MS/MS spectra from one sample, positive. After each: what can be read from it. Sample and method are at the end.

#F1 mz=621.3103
57.0705 36 C4H9+
83.0500 5 C5H7O+
91.9868 5
136.1665 4
143.0850 7 C11H11+
147.1168 17 C11H15+
159.0807 6 C11H11O+
175.0151 7 C6H8O4P+
215.1433 16 C15H19O+
223.0516 100 C11H12O3P+
241.0613 9
241.1957 6 C18H25+
271.2048 22
279.1128 36 C8H25O6P2+
335.1765 34
350.0266 5
397.0615 9 C17H19O7P2+
453.1212 27
509.1841 64
565.2488 33 C29H43O7P2+ loss of C4H8
597.8138 4
621.3095 70 C33H51O7P2+ (precursor)
Likely formula C33H50O7P2 ([M+H]+, ion C33H51O7P2+). Estimated probability 0.96. Eluted at 5.8 min.
Possible structures for C33H50O7P2 [M+H]+ (probability): CC(C)(C)c1ccc(OP2OCC3(CO2)COP(=O)(Oc2ccc(C(C)(C)C)cc2C(C)(C)C)OC3)c(C(C)(C)C)c1 30% | CC(C)(C)c1ccc(OP2(=O)OCC3(CO2)COP(=O)(c2ccc(C(C)(C)C)cc2C(C)(C)C)OC3)c(C(C)(C)C)c1 (in silico) 3% | not listed 67%

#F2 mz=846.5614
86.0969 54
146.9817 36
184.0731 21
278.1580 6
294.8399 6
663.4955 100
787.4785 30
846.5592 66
No annotation. Eluted at 5.9 min.

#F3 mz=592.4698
60.0815 7 C3H10N+
86.0969 13 C5H12N+
104.1073 100 C5H14NO+
125.0002 11 C2H6O4P+
184.0731 21 C5H15NO4P+
592.4692 44 C32H67NO6P+ (precursor)
Lipid LPC O-24:1 (C32H66NO6P, [M+H]+); chains and positions are not fixed. Estimated probability 0.95. Eluted at 6.0 min.

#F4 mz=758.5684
86.0968 17 C5H12N+
124.9999 11 C2H6O4P+
184.0732 100 C5H15NO4P+
740.5563 12
Lipid: PC 34:2 (C42H80NO8P, [M+H]+). Eluted at 6.0 min.

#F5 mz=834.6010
60.0815 3
86.0969 19 C5H12N+
124.9997 9 C2H6O4P+
184.0732 100 C5H15NO4P+
816.5903 12 C48H83NO7P+ loss of H2O
Fragments are those of a phosphatidylcholine. Mass fits PC 40:6, C48H84NO8P, as [M+H]+. Eluted at 6.1 min.

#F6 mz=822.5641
60.0815 4
86.0969 19 C5H12N+
124.9999 10 C2H6O4P+
184.0731 100 C5H15NO4P+
804.5530 10 C46H79NO8P+ loss of H2O
Likely formula C46H80NO9P ([M+H]+, ion C46H81NO9P+). Estimated probability 0.91. Eluted at 6.1 min.

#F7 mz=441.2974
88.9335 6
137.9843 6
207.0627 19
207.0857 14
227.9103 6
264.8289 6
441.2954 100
No annotation. Eluted at 6.3 min.

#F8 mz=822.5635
60.0814 3
86.0969 17 C5H12N+
124.9999 9 C2H6O4P+
184.0731 100 C5H15NO4P+
804.5526 11 C46H79NO8P+ loss of H2O
Likely formula C46H80NO9P ([M+H]+, ion C46H81NO9P+). Likely class: Glycerophospholipids. Estimated probability 0.91. Eluted at 6.3 min.

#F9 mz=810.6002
60.0815 3
86.0969 16 C5H12N+
124.9999 9 C2H6O4P+
184.0732 100 C5H15NO4P+
792.5896 12 C46H83NO7P+ loss of H2O
Fragments are those of a phosphatidylcholine. Mass fits PC 38:4, C46H84NO8P, as [M+H]+. Eluted at 6.4 min.

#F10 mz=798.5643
60.0815 3
86.0969 17 C5H12N+
124.9999 9 C2H6O4P+
184.0731 100 C5H15NO4P+
780.5532 10 C44H79NO8P+ loss of H2O
Lipid PC 36:4;O (C44H80NO9P, [M+H]+); chains and positions are not fixed. Estimated probability 0.97. Eluted at 6.4 min.

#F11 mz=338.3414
55.0551 9 C4H7+
57.0705 7 C4H9+
64.9208 4
69.0705 25 C5H9+
71.0860 11 C5H11+
78.8701 4
81.0705 19 C6H9+
83.0860 24 C6H11+
85.1016 5 C6H13+
95.0858 9 C7H11+
97.1017 12 C7H13+
154.0203 5
191.9121 5
269.7698 5
303.3030 7
321.3152 9 C22H41O+ loss of NH3
338.3421 100 C22H44NO+ (precursor)
The ion is C22H44NO+. Estimated probability 1.00. Eluted at 6.4 min.

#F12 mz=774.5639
60.0815 3
86.0969 17 C5H12N+
124.9999 13 C2H6O4P+
184.0732 100 C5H15NO4P+
208.2456 11
774.5562 5
The ion is C42H81NO9P+. Estimated probability 0.95. Eluted at 6.6 min.

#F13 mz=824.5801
86.0969 18 C5H12N+
125.0000 8 C2H6O4P+
184.0732 100 C5H15NO4P+
806.5689 11 C46H81NO8P+ loss of H2O
Lipid PC 38:5;O (C46H82NO9P, [M+H]+); chains and positions are not fixed. Estimated probability 0.94. Eluted at 6.7 min.

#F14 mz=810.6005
86.0970 15 C5H12N+
124.9997 8 C2H6O4P+
184.0732 100 C5H15NO4P+
792.5878 11
Fragments are those of a phosphatidylcholine. Mass fits PC 38:4, C46H84NO8P, as [M+H]+. Eluted at 6.8 min.

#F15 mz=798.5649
86.0969 18 C5H12N+
124.9997 7 C2H6O4P+
184.0731 100 C5H15NO4P+
206.9338 8 C4O8P+
780.5521 10
Lipid PC 36:4;O (C44H80NO9P, [M+H]+); chains and positions are not fixed. Estimated probability 0.96. Eluted at 6.8 min.

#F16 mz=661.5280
86.0969 11 C5H12N+
124.9997 7 C2H6O4P+
184.0731 100 C5H15NO4P+
[M+H]+ of SM 31:1;O2, C36H73N2O6P (rule-based lipid annotation). Eluted at 6.8 min.

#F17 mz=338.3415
57.0707 6 C4H9+
69.0705 28 C5H9+
70.9385 4
78.0249 5
81.0706 11 C6H9+
83.0860 9 C6H11+
93.0703 5 C7H9+
95.0858 8 C7H11+
97.1015 24 C7H13+
135.1171 5 C10H15+
149.1321 6 C11H17+
303.3041 8
321.3150 11 C22H41O+ loss of NH3
338.3410 100 C22H44NO+ (precursor)
The ion is C22H44NO+. Estimated probability 1.00. Eluted at 6.9 min.

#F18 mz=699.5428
86.0968 12 C5H12N+
119.0855 10 C9H11+
124.9999 11 C2H6O4P+
184.0732 100 C5H15NO4P+
SM 34:3;O2, C39H75N2O6P, [M+H]+; sphingomyelin by its class-specific fragments. Eluted at 6.9 min.

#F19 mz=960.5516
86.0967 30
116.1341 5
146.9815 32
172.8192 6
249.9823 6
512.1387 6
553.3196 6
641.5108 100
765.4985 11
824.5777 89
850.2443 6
Unknown. Eluted at 7.0 min.

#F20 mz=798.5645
60.0816 4
86.0970 20 C5H12N+
125.0000 10 C2H6O4P+
184.0732 100 C5H15NO4P+
780.5544 9 C44H79NO8P+ loss of H2O
Lipid PC 36:4;O (C44H80NO9P, [M+H]+); chains and positions are not fixed. Estimated probability 0.96. Eluted at 7.1 min.

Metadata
Sample origin: Homo sapiens
Acquired on: Q-Exactive HF
Treatment: after mindfulness training
Time: after training
Title: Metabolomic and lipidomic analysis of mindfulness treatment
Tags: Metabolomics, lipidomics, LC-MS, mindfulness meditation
